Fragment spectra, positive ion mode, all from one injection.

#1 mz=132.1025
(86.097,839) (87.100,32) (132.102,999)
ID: Ion C6H14NO2+, likely [M+H]+ of C6H13NO2; structure open. Likely class: Carboxylic acids and derivatives. Confidence 0.99. Eluted at 20 s.
Assigned peaks: 132.102: precursor; 86.097: C5H12N+ (CH2O2 lost)
Possible structures for C6H13NO2 [M+H]+ (probability): 0.10 2-(propylamino)propanoic acid, CCCNC(C)C(=O)O; 0.09 Leucine, CC(C)CC(N)C(=O)O; 0.81 other

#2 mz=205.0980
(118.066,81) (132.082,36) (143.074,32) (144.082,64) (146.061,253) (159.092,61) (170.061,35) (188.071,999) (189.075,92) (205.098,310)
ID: [M+H]+, C11H12N2O2, NC(Cc1c[nH]c2ccccc12)C(=O)O, Tryptophan [level 2] Alternative with the same formula: O=C(O)CNCc1c[nH]c2ccccc12. Compound class: Organoheterocyclic compounds > Indoles and derivatives. Eluted at 90 s.
Assigned peaks: 205.098: precursor; 188.071: C11H10NO2+ (NH3 lost); 170.061: C11H8NO+ (H2O + NH3 lost); 159.092: C10H11N2+ (CH2O2 lost); 146.061: C9H8NO+ (C2H5NO lost); 144.082: C10H10N+ (CH3NO2 lost); 132.082: C9H10N+ (C2H3NO2 lost); 118.066: C8H8N+ (C3H5NO2 lost)

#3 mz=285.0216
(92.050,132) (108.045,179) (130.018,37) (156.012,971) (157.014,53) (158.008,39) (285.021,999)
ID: [M+H]+, C10H9ClN4O2S, Nc1ccc(S(=O)(=O)Nc2ccc(Cl)nn2)cc1, Sulfachloropyridazine [level 2] The spectrum does not separate it from Sulfaclozine (Nc1ccc(S(=O)(=O)Nc2cncc(Cl)n2)cc1). (Benzenoids > Benzene and substituted derivatives). Eluted at 120 s.
Assigned peaks: 285.021: precursor; 156.012: C6H6NO2S+; 130.018: C4H5ClN3+; 108.045: C6H6NO+; 92.050: C6H6N+

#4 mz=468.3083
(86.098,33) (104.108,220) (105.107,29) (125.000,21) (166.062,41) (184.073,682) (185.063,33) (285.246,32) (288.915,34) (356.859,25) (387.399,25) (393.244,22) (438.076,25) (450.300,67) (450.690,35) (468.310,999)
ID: LPC 14:0, C22H46NO7P, [M+H]+; lysophosphatidylcholine by its class-specific fragments. Eluted at 205 s.
Assigned peaks: 468.310: precursor; 450.300: C22H45NO6P+ (H2O lost); 184.073: C5H15NO4P+; 166.062: C5H13NO3P+; 104.108: C5H14NO+; 86.098: C5H12N+

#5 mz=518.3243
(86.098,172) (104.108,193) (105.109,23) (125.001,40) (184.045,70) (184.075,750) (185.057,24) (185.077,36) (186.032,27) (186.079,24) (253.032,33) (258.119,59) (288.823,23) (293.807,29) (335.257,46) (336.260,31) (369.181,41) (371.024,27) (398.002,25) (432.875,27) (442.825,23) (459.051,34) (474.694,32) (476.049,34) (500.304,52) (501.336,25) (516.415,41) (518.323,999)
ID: Fragments are those of a lysophosphatidylcholine. Mass fits LPC 18:3, C26H48NO7P, as [M+H]+. Eluted at 211 s.
Assigned peaks: 518.323: precursor; 335.257: C21H35O3+; 125.001: C2H6O4P+; 104.108: C5H14NO+

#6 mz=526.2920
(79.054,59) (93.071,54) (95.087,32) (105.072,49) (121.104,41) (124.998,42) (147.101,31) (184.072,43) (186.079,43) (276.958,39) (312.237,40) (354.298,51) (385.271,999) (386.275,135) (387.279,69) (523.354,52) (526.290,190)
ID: LPE 22:6, C27H44NO7P, [M+H]+; lysophosphatidylethanolamine by its class-specific fragments. The chain is known only by its carbons and double bonds. Eluted at 223 s.
Assigned peaks: 526.290: precursor; 93.071: C7H9+; 79.054: C6H7+

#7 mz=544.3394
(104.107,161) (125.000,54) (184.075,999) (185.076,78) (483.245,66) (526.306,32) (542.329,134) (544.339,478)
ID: [M+H]+ of LPC 20:4, C28H50NO7P (rule-based lipid annotation). Eluted at 228 s.
Assigned peaks: 544.339: precursor; 125.000: C2H6O4P+; 104.107: C5H14NO+

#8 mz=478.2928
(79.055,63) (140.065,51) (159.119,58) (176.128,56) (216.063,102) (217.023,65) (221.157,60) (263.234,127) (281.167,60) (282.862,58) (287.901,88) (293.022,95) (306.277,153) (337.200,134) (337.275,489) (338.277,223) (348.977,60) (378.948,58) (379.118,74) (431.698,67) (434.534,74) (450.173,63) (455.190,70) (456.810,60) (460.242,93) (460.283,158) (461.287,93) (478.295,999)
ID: [M+H]+ of LPE 18:2, C23H44NO7P (rule-based lipid annotation). Eluted at 229 s.
Assigned peaks: 478.295: precursor; 460.283: C23H43NO6P+ (H2O lost); 337.275: C21H37O3+; 216.063: C5H15NO6P+; 176.128: C8H18NO3+; 79.055: C6H7+

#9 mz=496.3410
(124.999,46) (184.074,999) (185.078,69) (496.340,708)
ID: The ion is C24H51NO7P+. Likely class: Glycerophospholipids. Confidence 0.99. Eluted at 236 s.
Assigned peaks: 496.340: precursor; 184.074: C5H15NO4P+; 124.999: C2H6O4P+

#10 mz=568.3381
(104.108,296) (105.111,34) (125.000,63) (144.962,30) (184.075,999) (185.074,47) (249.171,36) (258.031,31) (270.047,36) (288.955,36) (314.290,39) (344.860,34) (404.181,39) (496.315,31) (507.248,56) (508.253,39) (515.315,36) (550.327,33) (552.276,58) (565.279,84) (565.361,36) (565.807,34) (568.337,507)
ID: Lipid: LPC 22:6 (C30H50NO7P, [M+H]+). Eluted at 238 s.
Assigned peaks: 568.337: precursor; 125.000: C2H6O4P+; 104.108: C5H14NO+

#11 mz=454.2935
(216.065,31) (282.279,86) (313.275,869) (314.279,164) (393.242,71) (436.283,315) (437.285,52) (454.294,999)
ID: LPE 16:0, C21H44NO7P, [M+H]+; lysophosphatidylethanolamine by its class-specific fragments. Branching and the place of the chain on the backbone are not determined. Eluted at 243 s.
Assigned peaks: 454.294: precursor; 436.283: C21H43NO6P+ (H2O lost); 393.242: C19H38O6P+ (C2H7NO lost); 313.275: C19H37O3+; 282.279: C18H36NO+

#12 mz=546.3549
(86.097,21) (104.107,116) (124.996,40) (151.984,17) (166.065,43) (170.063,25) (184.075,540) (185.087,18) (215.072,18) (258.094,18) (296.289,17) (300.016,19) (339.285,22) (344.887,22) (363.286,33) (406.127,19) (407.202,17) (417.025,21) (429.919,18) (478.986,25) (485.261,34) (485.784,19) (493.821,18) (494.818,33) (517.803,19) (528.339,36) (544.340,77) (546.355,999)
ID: lysophosphatidylcholine; LPC 20:3; C28H52NO7P; [M+H]+. Eluted at 251 s.
Assigned peaks: 546.355: precursor; 166.065: C12H8N+; 104.107: C5H14NO+

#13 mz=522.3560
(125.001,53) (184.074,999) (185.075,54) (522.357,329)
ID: lysophosphatidylcholine; LPC 18:1; C26H52NO7P; [M+H]+. Eluted at 253 s.
Assigned peaks: 522.357: precursor; 184.074: C5H15NO4P+

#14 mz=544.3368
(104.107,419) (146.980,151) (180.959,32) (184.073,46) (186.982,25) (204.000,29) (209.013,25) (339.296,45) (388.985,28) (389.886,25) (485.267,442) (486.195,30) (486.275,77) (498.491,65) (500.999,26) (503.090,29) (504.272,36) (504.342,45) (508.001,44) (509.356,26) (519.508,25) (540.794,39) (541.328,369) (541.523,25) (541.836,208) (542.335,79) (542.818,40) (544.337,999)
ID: Ion C26H52NNaO7P+, likely [M+Na]+ of C26H52NO7P; structure open. Likely class: Glycerophospholipids. Confidence 0.93. Eluted at 262 s.
Assigned peaks: 544.337: precursor; 485.267: C23H43NaO7P+ (C3H9N lost); 104.107: C5H14NO+

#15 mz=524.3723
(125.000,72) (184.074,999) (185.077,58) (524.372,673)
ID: The ion is C26H55NO7P+. Likely class: Glycerophospholipids. Confidence 1.00. Eluted at 293 s.
Assigned peaks: 524.372: precursor; 184.074: C5H15NO4P+; 125.000: C2H6O4P+

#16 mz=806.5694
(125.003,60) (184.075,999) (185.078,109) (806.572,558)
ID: phosphatidylcholine; PC 38:6; C46H80NO8P; [M+H]+. Eluted at 300 s.
Assigned peaks: 806.572: precursor; 184.075: C5H15NO4P+

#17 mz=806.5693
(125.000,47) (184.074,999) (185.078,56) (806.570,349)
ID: [M+H]+ of PC 38:6, C46H80NO8P (rule-based lipid annotation). Eluted at 334 s.
Assigned peaks: 806.570: precursor; 184.074: C5H15NO4P+; 125.000: C2H6O4P+

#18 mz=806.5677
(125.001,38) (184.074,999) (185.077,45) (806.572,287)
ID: Ion C46H81NO8P+, likely [M+H]+ of C46H80NO8P; structure open. Likely class: Glycerophospholipids. Confidence 0.94. Eluted at 367 s.
Assigned peaks: 806.572: precursor; 184.074: C5H15NO4P+

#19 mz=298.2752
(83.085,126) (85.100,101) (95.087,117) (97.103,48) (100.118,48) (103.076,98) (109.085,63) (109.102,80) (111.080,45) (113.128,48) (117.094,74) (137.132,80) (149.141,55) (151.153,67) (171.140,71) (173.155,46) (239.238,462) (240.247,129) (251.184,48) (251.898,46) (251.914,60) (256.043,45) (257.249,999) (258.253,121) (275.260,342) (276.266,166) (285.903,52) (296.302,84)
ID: The ion is C18H36NO2+. Confidence 0.95. Eluted at 443 s.
Assigned peaks: 257.249: C16H33O2+ (C2H3N lost); 239.238: C16H31O+ (C2H5NO lost); 173.155: C10H21O2+; 137.132: C10H17+; 111.080: C7H11O+; 109.102: C8H13+; 103.076: C5H11O2+; 97.103: C7H13+; 85.100: C6H13+; 83.085: C6H11+

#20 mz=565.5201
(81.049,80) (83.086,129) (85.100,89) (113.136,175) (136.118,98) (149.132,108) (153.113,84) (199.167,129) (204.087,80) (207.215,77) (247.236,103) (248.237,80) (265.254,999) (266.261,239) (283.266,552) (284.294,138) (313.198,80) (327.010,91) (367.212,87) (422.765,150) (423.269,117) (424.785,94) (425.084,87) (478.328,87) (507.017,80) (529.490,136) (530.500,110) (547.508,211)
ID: The ion is C36H69O4+. Likely class: Fatty Acyls. Confidence 0.99. Eluted at 459 s.
Assigned peaks: 547.508: C36H67O3+ (H2O lost); 283.266: C18H35O2+; 265.254: C18H33O+; 149.132: C11H17+; 83.086: C6H11+

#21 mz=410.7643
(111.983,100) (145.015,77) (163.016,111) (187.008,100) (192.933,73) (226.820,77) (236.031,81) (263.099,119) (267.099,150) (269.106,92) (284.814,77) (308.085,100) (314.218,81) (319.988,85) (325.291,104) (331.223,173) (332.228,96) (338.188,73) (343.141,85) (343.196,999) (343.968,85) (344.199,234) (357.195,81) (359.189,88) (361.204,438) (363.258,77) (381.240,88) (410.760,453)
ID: No annotation. Eluted at 483 s.

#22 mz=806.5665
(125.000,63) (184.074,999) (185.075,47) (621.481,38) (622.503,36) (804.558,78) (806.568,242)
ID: Ion C46H81NO8P+, likely [M+H]+ of C46H80NO8P; structure open. Likely class: Glycerophospholipids. Confidence 0.93. Eluted at 500 s.
Assigned peaks: 806.568: precursor; 184.074: C5H15NO4P+; 125.000: C2H6O4P+

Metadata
Organism or sample type: Mus musculus
Mass spectrometer: maXis
Sample: material: serum; treatment: poly I:C, Streptococcus
Project: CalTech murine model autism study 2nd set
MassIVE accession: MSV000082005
